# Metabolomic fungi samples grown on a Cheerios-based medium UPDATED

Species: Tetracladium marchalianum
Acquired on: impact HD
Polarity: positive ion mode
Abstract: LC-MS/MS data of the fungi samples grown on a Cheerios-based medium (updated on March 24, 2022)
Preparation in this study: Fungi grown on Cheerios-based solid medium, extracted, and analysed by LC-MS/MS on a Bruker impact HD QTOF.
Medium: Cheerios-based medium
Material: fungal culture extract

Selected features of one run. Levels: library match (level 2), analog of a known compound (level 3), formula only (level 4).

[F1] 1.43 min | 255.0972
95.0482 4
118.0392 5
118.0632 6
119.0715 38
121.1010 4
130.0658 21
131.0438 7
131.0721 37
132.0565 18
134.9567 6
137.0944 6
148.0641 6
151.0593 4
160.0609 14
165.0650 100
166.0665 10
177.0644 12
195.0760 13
The ion is C11H15N2O5+. Estimated probability 1.00.
Assigned peaks: 195.0760 = C9H11N2O3+ (C2H4O2 lost); 165.0650 = C8H9N2O2+ (C3H6O3 lost); 160.0609 = C6H10NO4+ (C5H5NO lost); 132.0565 = C9H8O+•; 131.0721 = C9H9N+•; 131.0438 = C4H7N2O3+ (C7H8O2 lost); 130.0658 = C9H8N+ (C2H7NO5 lost); 121.1010 = C9H13+ (C2H2N2O5 lost)

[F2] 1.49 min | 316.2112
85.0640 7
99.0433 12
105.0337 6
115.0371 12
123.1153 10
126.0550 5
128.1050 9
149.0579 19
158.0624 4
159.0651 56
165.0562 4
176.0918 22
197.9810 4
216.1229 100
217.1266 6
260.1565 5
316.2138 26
Likely formula C16H29NO5 ([M+H]+, ion C16H30NO5+). Estimated probability 0.96.
Assigned peaks: 316.2138 = precursor; 216.1229 = C10H18NO4+ (C6H12O lost); 176.0918 = C7H14NO4+ (C9H16O lost); 159.0651 = C7H11O4+ (C9H19NO lost); 126.0550 = C6H8NO2+ (C10H22O3 lost); 105.0337 = C7H5O+; 99.0433 = C5H7O2+; 85.0640 = C5H9O+
Possible structures for C16H29NO5 [M+H]+ (probability): COC(=O)CCC(=O)OCCN1C(C)(C)CC(O)CC1(C)C 0.62; C=C(CC(=O)OC)OOCCN1C(C)(C)CC(O)CC1(C)C 0.06; COC(=O)CCC(=O)OCCN1C(C)(C)CCC(O)C1(C)C 0.03; none of these 0.29

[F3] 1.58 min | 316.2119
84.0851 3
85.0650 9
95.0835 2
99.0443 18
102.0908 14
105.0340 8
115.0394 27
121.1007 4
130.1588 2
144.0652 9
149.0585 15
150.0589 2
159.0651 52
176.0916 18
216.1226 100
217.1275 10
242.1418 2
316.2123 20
Likely formula C16H29NO5 ([M+H]+, ion C16H30NO5+). Estimated probability 0.97.
Assigned peaks: 316.2123 = precursor; 216.1226 = C10H18NO4+ (C6H12O lost); 176.0916 = C7H14NO4+ (C9H16O lost); 159.0651 = C7H11O4+ (C9H19NO lost); 149.0585 = C9H9O2+ (C7H21NO3 lost); 144.0652 = C6H10NO3+ (C10H20O2 lost); 115.0394 = C5H7O3+; 105.0340 = C7H5O+; 102.0908 = C5H12NO+; 99.0443 = C5H7O2+; 85.0650 = C5H9O+
Possible structures for C16H29NO5 [M+H]+ (probability): COC(=O)CCC(=O)OCCN1C(C)(C)CC(O)CC1(C)C 0.63; C=C(CC(=O)OC)OOCCN1C(C)(C)CC(O)CC1(C)C 0.06; COC(=O)CCC(=O)OCCN1C(C)(C)CCC(O)C1(C)C 0.03; none of these 0.28

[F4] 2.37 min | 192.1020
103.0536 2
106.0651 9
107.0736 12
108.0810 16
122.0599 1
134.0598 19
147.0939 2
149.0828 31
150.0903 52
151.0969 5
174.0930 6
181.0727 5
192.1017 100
The ion is C11H14NO2+. Class: Pyridines and derivatives. Estimated probability 1.00.
Assigned peaks: 192.1017 = precursor; 150.0903 = C9H12NO+ (C2H2O lost); 149.0828 = C9H11NO+•; 134.0598 = C8H8NO+ (C3H6O lost); 108.0810 = C7H10N+ (C4H4O2 lost); 107.0736 = C7H9N+•; 106.0651 = C7H8N+ (C4H6O2 lost)

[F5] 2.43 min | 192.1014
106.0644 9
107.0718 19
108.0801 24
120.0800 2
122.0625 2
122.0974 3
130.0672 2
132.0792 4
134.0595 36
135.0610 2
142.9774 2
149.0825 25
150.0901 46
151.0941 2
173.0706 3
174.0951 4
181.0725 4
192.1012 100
The ion is C11H14NO2+. Estimated probability 1.00.
Assigned peaks: 192.1012 = precursor; 150.0901 = C9H12NO+ (C2H2O lost); 149.0825 = C9H11NO+•; 134.0595 = C8H8NO+ (C3H6O lost); 108.0801 = C7H10N+ (C4H4O2 lost); 107.0718 = C7H9N+•; 106.0644 = C7H8N+ (C4H6O2 lost)

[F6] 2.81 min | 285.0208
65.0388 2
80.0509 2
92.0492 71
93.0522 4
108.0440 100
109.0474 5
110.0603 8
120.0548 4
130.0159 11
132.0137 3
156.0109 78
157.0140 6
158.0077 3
C10H9ClN4O2S, seen as [M+H]+. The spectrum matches Sulfachloropyridazine, Nc1ccc(S(=O)(=O)Nc2ccc(Cl)nn2)cc1 (MSI level 2).
Assigned peaks: 156.0109 = C6H6NO2S+ (C4H4ClN3 lost); 130.0159 = C4H5ClN3+ (C6H5NO2S lost); 120.0548 = C6H6N3+ (C4H4ClNO2S lost); 110.0603 = C6H8NO+ (C4H2ClN3OS lost); 108.0440 = C6H6NO+ (C4H4ClN3OS lost); 92.0492 = C6H6N+ (C4H4ClN3O2S lost); 65.0388 = C5H5+

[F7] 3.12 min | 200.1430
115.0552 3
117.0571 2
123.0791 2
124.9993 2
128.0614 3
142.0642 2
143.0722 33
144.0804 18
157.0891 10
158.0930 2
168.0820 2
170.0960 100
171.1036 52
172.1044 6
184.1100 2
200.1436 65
Likely formula C14H17N ([M+H]+, ion C14H18N+). Estimated probability 0.96.
Assigned peaks: 200.1436 = precursor; 171.1036 = C12H13N+•; 170.0960 = C12H12N+ (C2H6 lost); 144.0804 = C10H10N+ (C4H8 lost); 143.0722 = C10H9N+•

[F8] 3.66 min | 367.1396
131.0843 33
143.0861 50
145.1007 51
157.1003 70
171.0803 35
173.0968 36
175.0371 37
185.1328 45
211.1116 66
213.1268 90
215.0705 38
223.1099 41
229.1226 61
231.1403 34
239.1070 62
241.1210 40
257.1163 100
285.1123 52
Likely formula C18H22O8 ([M+H]+, ion C18H23O8+). Estimated probability 0.90.
Assigned peaks: 285.1123 = C17H17O4+ (CH6O4 lost); 257.1163 = C16H17O3+ (C2H6O5 lost); 241.1210 = C16H17O2+ (C2H6O6 lost); 239.1070 = C16H15O2+ (C2H8O6 lost); 229.1226 = C15H17O2+ (C3H6O6 lost); 215.0705 = C13H11O3+ (C5H12O5 lost); 213.1268 = C15H17O+ (C3H6O7 lost); 211.1116 = C15H15O+ (C3H8O7 lost); 185.1328 = C14H17+ (C4H6O8 lost); 171.0803 = C12H11O+ (C6H12O7 lost); 157.1003 = C12H13+; 145.1007 = C11H13+; 143.0861 = C11H11+; 131.0843 = C10H11+

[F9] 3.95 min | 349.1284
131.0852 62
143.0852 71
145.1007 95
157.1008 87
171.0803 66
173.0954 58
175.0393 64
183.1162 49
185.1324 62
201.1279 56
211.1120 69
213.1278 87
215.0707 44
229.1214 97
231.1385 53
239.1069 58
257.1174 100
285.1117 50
Likely formula C18H20O7 ([M+H]+, ion C18H21O7+). Estimated probability 0.95.
Assigned peaks: 285.1117 = C17H17O4+ (CH2O2 + H2O lost); 257.1174 = C16H17O3+ (C2H4O4 lost); 239.1069 = C16H15O2+ (C2H6O5 lost); 231.1385 = C15H19O2+ (C3H2O5 lost); 229.1214 = C15H17O2+ (C3H4O5 lost); 215.0707 = C13H11O3+ (C5H10O4 lost); 213.1278 = C15H17O+ (C3H4O6 lost); 211.1120 = C15H15O+ (C3H6O6 lost); 201.1279 = C14H17O+ (C4H4O6 lost); 185.1324 = C14H17+ (C4H4O7 lost); 183.1162 = C14H15+ (C4H6O7 lost); 175.0393 = C10H7O3+ (C8H14O4 lost); 173.0954 = C12H13O+ (C6H8O6 lost); 171.0803 = C12H11O+ (C6H10O6 lost); 157.1008 = C12H13+ (C6H8O7 lost); 145.1007 = C11H13+; 143.0852 = C11H11+; 131.0852 = C10H11+

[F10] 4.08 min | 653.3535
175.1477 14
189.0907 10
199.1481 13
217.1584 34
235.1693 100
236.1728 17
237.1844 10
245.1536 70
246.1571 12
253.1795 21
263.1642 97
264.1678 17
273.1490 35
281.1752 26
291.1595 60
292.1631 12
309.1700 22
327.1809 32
The ion is C34H53O12+. Estimated probability 0.99.
Assigned peaks: 327.1809 = C17H27O6+; 309.1700 = C17H25O5+; 291.1595 = C17H23O4+; 281.1752 = C16H25O4+; 273.1490 = C17H21O3+; 263.1642 = C16H23O3+; 253.1795 = C15H25O3+; 245.1536 = C16H21O2+; 237.1844 = C15H25O2+; 235.1693 = C15H23O2+; 217.1584 = C15H21O+; 199.1481 = C15H19+; 189.0907 = C12H13O2+; 175.1477 = C13H19+
Possible structures for C17H26O6 [2M+H]+ (probability): 2-(1-carboxyundec-10-enyl)-5-oxooxolane-2-carboxylic acid, C=CCCCCCCCCC(C(=O)O)C1(C(=O)O)CCC(=O)O1 0.30; CCCCCCC1C=CC(C(C)C(=O)O)C(C(=O)O)C1C(=O)O 0.07; CC1=C(C(=O)O)C(CCCCCCCCCCC(=O)O)OC1=O (in silico) 0.03; none of these 0.60

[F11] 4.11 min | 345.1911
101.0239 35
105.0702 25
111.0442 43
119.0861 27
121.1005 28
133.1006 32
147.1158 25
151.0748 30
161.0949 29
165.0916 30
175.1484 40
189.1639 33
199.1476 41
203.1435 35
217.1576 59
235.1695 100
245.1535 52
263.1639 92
Likely formula C17H28O7 ([M+H]+, ion C17H29O7+). Estimated probability 0.97.
Assigned peaks: 263.1639 = C16H23O3+ (CH6O4 lost); 245.1535 = C16H21O2+ (CH8O5 lost); 235.1695 = C15H23O2+ (C2H6O5 lost); 217.1576 = C15H21O+ (C2H8O6 lost); 203.1435 = C14H19O+ (C3H10O6 lost); 199.1476 = C15H19+ (C2H10O7 lost); 189.1639 = C14H21+ (C3H8O7 lost); 175.1484 = C13H19+ (C4H10O7 lost); 161.0949 = C11H13O+ (C6H16O6 lost); 151.0748 = C9H11O2+ (C8H18O5 lost); 147.1158 = C11H15+ (C6H14O7 lost); 133.1006 = C10H13+; 121.1005 = C9H13+; 119.0861 = C9H11+; 111.0442 = C6H7O2+; 105.0702 = C8H9+; 101.0239 = C4H5O3+
Possible structures for C17H28O7 [M+H]+ (probability): 3-hydroxytetradec-13-ene-1,3,4-tricarboxylic acid, C=CCCCCCCCCC(C(=O)O)C(O)(CCC(=O)O)C(=O)O 0.07; O=C1CCC(C(=O)O)(C(CCCCCCCCCCO)C(=O)O)O1 0.06; O=C(O)CCCCCCCCCCC(=O)CC(CC(=O)O)C(=O)O (in silico) 0.03; none of these 0.84

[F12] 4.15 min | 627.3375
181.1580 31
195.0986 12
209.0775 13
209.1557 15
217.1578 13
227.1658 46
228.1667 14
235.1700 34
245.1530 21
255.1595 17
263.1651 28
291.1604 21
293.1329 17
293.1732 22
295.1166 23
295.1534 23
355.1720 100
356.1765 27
Not annotated.

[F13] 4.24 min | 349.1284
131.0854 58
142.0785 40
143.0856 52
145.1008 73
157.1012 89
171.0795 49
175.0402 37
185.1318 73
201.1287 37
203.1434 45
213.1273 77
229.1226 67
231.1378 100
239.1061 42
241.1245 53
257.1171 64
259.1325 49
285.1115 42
Likely formula C18H20O7 ([M+H]+, ion C18H21O7+). Estimated probability 0.93.
Assigned peaks: 285.1115 = C17H17O4+ (CH2O2 + H2O lost); 259.1325 = C16H19O3+ (C2H2O4 lost); 257.1171 = C16H17O3+ (C2H4O4 lost); 239.1061 = C16H15O2+ (C2H6O5 lost); 231.1378 = C15H19O2+ (C3H2O5 lost); 229.1226 = C15H17O2+ (C3H4O5 lost); 213.1273 = C15H17O+ (C3H4O6 lost); 203.1434 = C14H19O+ (C4H2O6 lost); 185.1318 = C14H17+ (C4H4O7 lost); 171.0795 = C12H11O+ (C6H10O6 lost); 157.1012 = C12H13+ (C6H8O7 lost); 145.1008 = C11H13+; 143.0856 = C11H11+; 131.0854 = C10H11+

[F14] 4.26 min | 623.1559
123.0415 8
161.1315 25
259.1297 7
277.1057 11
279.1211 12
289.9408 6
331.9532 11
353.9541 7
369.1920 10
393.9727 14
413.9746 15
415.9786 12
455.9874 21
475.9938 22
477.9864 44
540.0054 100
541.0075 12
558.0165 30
No confident match or formula.

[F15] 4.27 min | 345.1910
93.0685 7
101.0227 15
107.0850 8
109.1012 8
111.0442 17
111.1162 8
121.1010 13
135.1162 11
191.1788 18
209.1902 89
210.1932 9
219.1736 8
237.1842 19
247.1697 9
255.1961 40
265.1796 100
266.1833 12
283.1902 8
Likely formula C17H28O7 ([M+H]+, ion C17H29O7+). Estimated probability 0.94.
Assigned peaks: 283.1902 = C16H27O4+ (CH2O3 lost); 265.1796 = C16H25O3+ (CH4O4 lost); 255.1961 = C15H27O3+ (C2H2O4 lost); 247.1697 = C16H23O2+ (CH6O5 lost); 237.1842 = C15H25O2+ (C2H4O5 lost); 219.1736 = C15H23O+ (C2H6O6 lost); 209.1902 = C14H25O+ (C3H4O6 lost); 191.1788 = C14H23+ (C3H6O7 lost); 135.1162 = C10H15+; 121.1010 = C9H13+; 111.1162 = C8H15+; 111.0442 = C6H7O2+; 109.1012 = C8H13+; 107.0850 = C8H11+; 101.0227 = C4H5O3+
Possible structures for C17H28O7 [M+H]+ (probability): CCCCCCCCCCC(C(=O)O)C1(CC(=O)O)COC(=O)O1 (in silico) 0.13; O=C1CCC(C(=O)O)(C(CCCCCCCCCCO)C(=O)O)O1 0.04; none of these 0.83

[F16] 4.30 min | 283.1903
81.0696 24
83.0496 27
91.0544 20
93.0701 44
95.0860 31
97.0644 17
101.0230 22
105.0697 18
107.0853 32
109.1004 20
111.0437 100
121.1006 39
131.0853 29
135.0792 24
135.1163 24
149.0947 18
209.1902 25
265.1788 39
The ion is C16H27O4+. Estimated probability 0.99.
Assigned peaks: 265.1788 = C16H25O3+ (H2O lost); 209.1902 = C14H25O+ (C2H2O3 lost); 135.1163 = C10H15+ (C6H12O4 lost); 135.0792 = C9H11O+ (C7H16O3 lost); 131.0853 = C10H11+ (C6H16O4 lost); 121.1006 = C9H13+ (C7H14O4 lost); 111.0437 = C6H7O2+ (C10H20O2 lost); 109.1004 = C8H13+ (C8H14O4 lost); 107.0853 = C8H11+ (C8H16O4 lost); 105.0697 = C8H9+ (C8H18O4 lost); 101.0230 = C4H5O3+ (C12H22O lost); 97.0644 = C6H9O+ (C10H18O3 lost); 95.0860 = C7H11+ (C9H16O4 lost); 93.0701 = C7H9+ (C9H18O4 lost); 91.0544 = C7H7+ (C9H20O4 lost); 83.0496 = C5H7O+; 81.0696 = C6H9+

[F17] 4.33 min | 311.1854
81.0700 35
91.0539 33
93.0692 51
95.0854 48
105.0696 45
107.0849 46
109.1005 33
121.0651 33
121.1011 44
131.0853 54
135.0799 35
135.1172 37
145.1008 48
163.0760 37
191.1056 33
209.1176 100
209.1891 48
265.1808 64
The ion is C17H27O5+. Estimated probability 0.96.
Assigned peaks: 209.1891 = C14H25O+ (C3H2O4 lost); 209.1176 = C12H17O3+ (C5H10O2 lost); 191.1056 = C12H15O2+ (C5H12O3 lost); 145.1008 = C11H13+ (C6H14O5 lost); 135.1172 = C10H15+ (C7H12O5 lost); 135.0799 = C9H11O+ (C8H16O4 lost); 131.0853 = C10H11+ (C7H16O5 lost); 121.1011 = C9H13+ (C8H14O5 lost); 121.0651 = C8H9O+ (C9H18O4 lost); 109.1005 = C8H13+; 107.0849 = C8H11+; 105.0696 = C8H9+; 95.0854 = C7H11+; 93.0692 = C7H9+; 91.0539 = C7H7+; 81.0700 = C6H9+

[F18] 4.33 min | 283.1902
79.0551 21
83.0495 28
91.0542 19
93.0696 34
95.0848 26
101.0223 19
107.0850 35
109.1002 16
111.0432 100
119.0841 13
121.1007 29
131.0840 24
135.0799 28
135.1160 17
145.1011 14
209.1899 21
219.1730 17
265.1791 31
The ion is C16H27O4+. Estimated probability 0.99.
Assigned peaks: 265.1791 = C16H25O3+ (H2O lost); 219.1730 = C15H23O+ (CH2O2 + H2O lost); 209.1899 = C14H25O+ (C2H2O3 lost); 145.1011 = C11H13+ (C5H14O4 lost); 135.1160 = C10H15+ (C6H12O4 lost); 135.0799 = C9H11O+ (C7H16O3 lost); 121.1007 = C9H13+ (C7H14O4 lost); 111.0432 = C6H7O2+ (C10H20O2 lost); 109.1002 = C8H13+ (C8H14O4 lost); 107.0850 = C8H11+ (C8H16O4 lost); 101.0223 = C4H5O3+ (C12H22O lost); 95.0848 = C7H11+ (C9H16O4 lost); 93.0696 = C7H9+ (C9H18O4 lost); 91.0542 = C7H7+ (C9H20O4 lost); 83.0495 = C5H7O+

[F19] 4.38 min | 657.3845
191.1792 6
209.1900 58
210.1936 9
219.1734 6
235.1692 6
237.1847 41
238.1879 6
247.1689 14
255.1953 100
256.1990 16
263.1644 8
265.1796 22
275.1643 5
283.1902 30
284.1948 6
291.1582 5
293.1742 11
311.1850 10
The ion is C34H57O12+. Estimated probability 0.93.
Assigned peaks: 311.1850 = C17H27O5+; 293.1742 = C17H25O4+; 291.1582 = C17H23O4+; 283.1902 = C16H27O4+; 275.1643 = C17H23O3+; 265.1796 = C16H25O3+; 263.1644 = C16H23O3+; 255.1953 = C15H27O3+; 247.1689 = C16H23O2+; 237.1847 = C15H25O2+; 235.1692 = C15H23O2+; 219.1734 = C15H23O+; 209.1900 = C14H25O+; 191.1792 = C14H23+
Possible structures for C17H28O6 [2M+H]+ (probability): CCCCCCCCCCC(C(=O)O)C1(C(=O)O)CCC(=O)O1 0.30; 2-decyl-2-(5-oxooxolan-2-yl)propanedioic acid, CCCCCCCCCCC(C(=O)O)(C(=O)O)C1CCC(=O)O1 0.04; 2,16-dioxoheptadecanedioic acid, O=C(O)C(=O)CCCCCCCCCCCCCC(=O)C(=O)O 0.03; none of these 0.63

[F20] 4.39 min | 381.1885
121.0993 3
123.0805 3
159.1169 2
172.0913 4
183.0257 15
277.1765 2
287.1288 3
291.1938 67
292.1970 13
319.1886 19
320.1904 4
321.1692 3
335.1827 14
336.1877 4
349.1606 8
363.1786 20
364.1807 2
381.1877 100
Likely formula C18H30O7 ([M+Na]+, ion C18H30NaO7+). Estimated probability 0.97.
Assigned peaks: 381.1877 = precursor; 363.1786 = C18H28NaO6+ (H2O lost); 349.1606 = C17H26NaO6+ (CH4O lost); 335.1827 = C17H28NaO5+ (CH2O2 lost); 321.1692 = C18H25O5+ (H5NaO2 lost); 319.1886 = C17H28NaO4+ (CH2O3 lost); 183.0257 = C6H8NaO5+ (C12H22O2 lost)

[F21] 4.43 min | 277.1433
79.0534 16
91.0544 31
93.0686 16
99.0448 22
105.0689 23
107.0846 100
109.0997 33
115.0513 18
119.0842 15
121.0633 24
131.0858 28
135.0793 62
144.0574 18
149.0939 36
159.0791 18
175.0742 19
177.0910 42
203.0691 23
The ion is C16H21O4+. Estimated probability 1.00.
Assigned peaks: 203.0691 = C12H11O3+ (C4H10O lost); 177.0910 = C11H13O2+ (C5H8O2 lost); 175.0742 = C11H11O2+ (C5H10O2 lost); 159.0791 = C11H11O+ (C5H10O3 lost); 144.0574 = C10H8O+•; 135.0793 = C9H11O+ (C7H10O3 lost); 131.0858 = C10H11+ (C6H10O4 lost); 107.0846 = C8H11+ (C8H10O4 lost); 105.0689 = C8H9+ (C8H12O4 lost); 99.0448 = C5H7O2+ (C11H14O2 lost); 91.0544 = C7H7+ (C9H14O4 lost); 79.0534 = C6H7+ (C10H14O4 lost)

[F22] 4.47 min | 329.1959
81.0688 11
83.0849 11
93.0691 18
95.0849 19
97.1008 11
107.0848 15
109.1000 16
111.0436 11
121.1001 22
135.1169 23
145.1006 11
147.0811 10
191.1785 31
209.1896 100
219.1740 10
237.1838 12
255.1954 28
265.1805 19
Level 3: C17H28O6 | [M+H]+ | 2-[(1S)-1-carboxyundecyl]-5-oxotetrahydrofuran-2-carboxylic acid or isomer | CCCCCCCCCCC(C(=O)O)C1(C(=O)O)CCC(=O)O1 Branching and double-bond position are not determined by this spectrum.
Assigned peaks: 265.1805 = C16H25O3+ (CH2O2 + H2O lost); 255.1954 = C15H27O3+ (C2H2O3 lost); 237.1838 = C15H25O2+ (C2H4O4 lost); 219.1740 = C15H23O+ (C2H6O5 lost); 209.1896 = C14H25O+ (C3H4O5 lost); 191.1785 = C14H23+ (C3H6O6 lost); 145.1006 = C11H13+ (C6H16O6 lost); 135.1169 = C10H15+ (C7H14O6 lost); 121.1001 = C9H13+; 109.1000 = C8H13+; 107.0848 = C8H11+; 95.0849 = C7H11+; 93.0691 = C7H9+; 83.0849 = C6H11+; 81.0688 = C6H9+

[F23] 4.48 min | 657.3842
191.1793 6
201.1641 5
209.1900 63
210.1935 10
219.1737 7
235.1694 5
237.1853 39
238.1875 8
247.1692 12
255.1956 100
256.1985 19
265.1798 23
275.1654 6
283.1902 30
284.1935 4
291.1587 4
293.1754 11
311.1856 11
The ion is C34H57O12+. Estimated probability 0.93.
Assigned peaks: 311.1856 = C17H27O5+; 293.1754 = C17H25O4+; 291.1587 = C17H23O4+; 283.1902 = C16H27O4+; 265.1798 = C16H25O3+; 255.1956 = C15H27O3+; 247.1692 = C16H23O2+; 237.1853 = C15H25O2+; 235.1694 = C15H23O2+; 219.1737 = C15H23O+; 209.1900 = C14H25O+; 201.1641 = C15H21+; 191.1793 = C14H23+
Possible structures for C17H28O6 [2M+H]+ (probability): CCCCCCCCCCC(C(=O)O)C1(C(=O)O)CCC(=O)O1 0.30; 2-decyl-2-(5-oxooxolan-2-yl)propanedioic acid, CCCCCCCCCCC(C(=O)O)(C(=O)O)C1CCC(=O)O1 0.04; 2,16-dioxoheptadecanedioic acid, O=C(O)C(=O)CCCCCCCCCCCCCC(=O)C(=O)O 0.03; none of these 0.63

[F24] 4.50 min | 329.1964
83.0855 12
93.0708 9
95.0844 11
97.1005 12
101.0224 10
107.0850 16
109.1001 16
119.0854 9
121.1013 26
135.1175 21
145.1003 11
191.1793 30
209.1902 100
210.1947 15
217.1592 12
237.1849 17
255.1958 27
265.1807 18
Tentative: 2-[(1S)-1-carboxyundecyl]-5-oxotetrahydrofuran-2-carboxylic acid (C17H28O6, [M+H]+), C(CC)CCCCCCCC(C(=O)O)C1(C(=O)O)CCC(=O)O1, or a close isomer. Chain, branch and double-bond positions are not determined.
Assigned peaks: 265.1807 = C16H25O3+ (CH2O2 + H2O lost); 255.1958 = C15H27O3+ (C2H2O3 lost); 237.1849 = C15H25O2+ (C2H4O4 lost); 209.1902 = C14H25O+ (C3H4O5 lost); 191.1793 = C14H23+ (C3H6O6 lost); 145.1003 = C11H13+ (C6H16O6 lost); 135.1175 = C10H15+ (C7H14O6 lost); 121.1013 = C9H13+; 119.0854 = C9H11+; 109.1001 = C8H13+; 107.0850 = C8H11+; 101.0224 = C4H5O3+; 95.0844 = C7H11+; 83.0855 = C6H11+

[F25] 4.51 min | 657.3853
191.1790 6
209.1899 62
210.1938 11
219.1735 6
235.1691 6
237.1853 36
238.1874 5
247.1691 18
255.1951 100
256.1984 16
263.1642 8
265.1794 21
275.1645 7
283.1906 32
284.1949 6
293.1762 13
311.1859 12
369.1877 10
The ion is C34H57O12+. Estimated probability 0.93.
Assigned peaks: 311.1859 = C17H27O5+; 283.1906 = C16H27O4+; 275.1645 = C17H23O3+; 265.1794 = C16H25O3+; 263.1642 = C16H23O3+; 255.1951 = C15H27O3+; 247.1691 = C16H23O2+; 237.1853 = C15H25O2+; 235.1691 = C15H23O2+; 219.1735 = C15H23O+; 209.1899 = C14H25O+; 191.1790 = C14H23+
Possible structures for C17H28O6 [2M+H]+ (probability): CCCCCCCCCCC(C(=O)O)C1(C(=O)O)CCC(=O)O1 0.30; 2-decyl-2-(5-oxooxolan-2-yl)propanedioic acid, CCCCCCCCCCC(C(=O)O)(C(=O)O)C1CCC(=O)O1 0.04; 2,16-dioxoheptadecanedioic acid, O=C(O)C(=O)CCCCCCCCCCCCCC(=O)C(=O)O 0.03; none of these 0.63

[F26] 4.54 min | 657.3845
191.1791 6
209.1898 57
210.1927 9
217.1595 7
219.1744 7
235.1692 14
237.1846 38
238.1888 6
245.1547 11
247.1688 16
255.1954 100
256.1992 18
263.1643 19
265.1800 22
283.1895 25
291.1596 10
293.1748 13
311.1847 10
The ion is C34H57O12+. Estimated probability 0.95.
Assigned peaks: 311.1847 = C17H27O5+; 293.1748 = C17H25O4+; 291.1596 = C17H23O4+; 283.1895 = C16H27O4+; 265.1800 = C16H25O3+; 263.1643 = C16H23O3+; 255.1954 = C15H27O3+; 247.1688 = C16H23O2+; 237.1846 = C15H25O2+; 235.1692 = C15H23O2+; 219.1744 = C15H23O+; 209.1898 = C14H25O+; 191.1791 = C14H23+
Possible structures for C17H28O6 [2M+H]+ (probability): CCCCCCCCCCC(C(=O)O)C1(C(=O)O)CCC(=O)O1 0.30; 2,16-dioxoheptadecanedioic acid, O=C(O)C(=O)CCCCCCCCCCCCCC(=O)C(=O)O 0.05; none of these 0.65

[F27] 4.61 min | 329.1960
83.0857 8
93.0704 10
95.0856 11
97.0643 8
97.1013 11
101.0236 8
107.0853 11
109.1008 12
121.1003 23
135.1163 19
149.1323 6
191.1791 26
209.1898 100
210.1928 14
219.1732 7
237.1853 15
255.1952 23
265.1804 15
Level 3: C17H28O6 | [M+H]+ | 2-[(1S)-1-carboxyundecyl]-5-oxotetrahydrofuran-2-carboxylic acid or isomer | CCCCCCCCCCC(C(=O)O)C1(C(=O)O)CCC(=O)O1 Chain isomers are possible.
Assigned peaks: 265.1804 = C16H25O3+ (CH2O2 + H2O lost); 255.1952 = C15H27O3+ (C2H2O3 lost); 237.1853 = C15H25O2+ (C2H4O4 lost); 219.1732 = C15H23O+ (C2H6O5 lost); 209.1898 = C14H25O+ (C3H4O5 lost); 191.1791 = C14H23+ (C3H6O6 lost); 135.1163 = C10H15+ (C7H14O6 lost); 121.1003 = C9H13+; 109.1008 = C8H13+; 107.0853 = C8H11+; 101.0236 = C4H5O3+; 97.0643 = C6H9O+; 95.0856 = C7H11+; 93.0704 = C7H9+; 83.0857 = C6H11+

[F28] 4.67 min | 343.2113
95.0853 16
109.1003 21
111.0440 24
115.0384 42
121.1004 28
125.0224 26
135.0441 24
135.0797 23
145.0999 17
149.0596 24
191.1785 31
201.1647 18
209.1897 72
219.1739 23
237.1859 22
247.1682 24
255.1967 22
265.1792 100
Likely formula C18H30O6 ([M+H]+, ion C18H31O6+). Estimated probability 0.94.
Assigned peaks: 265.1792 = C16H25O3+ (C2H6O3 lost); 247.1682 = C16H23O2+ (C2H8O4 lost); 219.1739 = C15H23O+ (C3H8O5 lost); 209.1897 = C14H25O+ (C4H6O5 lost); 191.1785 = C14H23+ (C4H8O6 lost); 149.0596 = C9H9O2+ (C9H22O4 lost); 145.0999 = C11H13+ (C7H18O6 lost); 135.0797 = C9H11O+; 135.0441 = C8H7O2+; 125.0224 = C6H5O3+; 121.1004 = C9H13+; 115.0384 = C5H7O3+; 111.0440 = C6H7O2+; 109.1003 = C8H13+; 95.0853 = C7H11+

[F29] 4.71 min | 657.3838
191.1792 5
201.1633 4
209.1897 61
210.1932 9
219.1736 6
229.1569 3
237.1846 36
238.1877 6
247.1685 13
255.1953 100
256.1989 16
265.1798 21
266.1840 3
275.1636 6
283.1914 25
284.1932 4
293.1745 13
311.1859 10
The ion is C34H57O12+. Estimated probability 0.93.
Assigned peaks: 311.1859 = C17H27O5+; 293.1745 = C17H25O4+; 275.1636 = C17H23O3+; 265.1798 = C16H25O3+; 255.1953 = C15H27O3+; 247.1685 = C16H23O2+; 237.1846 = C15H25O2+; 219.1736 = C15H23O+; 209.1897 = C14H25O+; 201.1633 = C15H21+; 191.1792 = C14H23+
Possible structures for C17H28O6 [2M+H]+ (probability): CCCCCCCCCCC(C(=O)O)C1(C(=O)O)CCC(=O)O1 0.30; 2-decyl-2-(5-oxooxolan-2-yl)propanedioic acid, CCCCCCCCCCC(C(=O)O)(C(=O)O)C1CCC(=O)O1 0.04; 2,16-dioxoheptadecanedioic acid, O=C(O)C(=O)CCCCCCCCCCCCCC(=O)C(=O)O 0.03; none of these 0.63
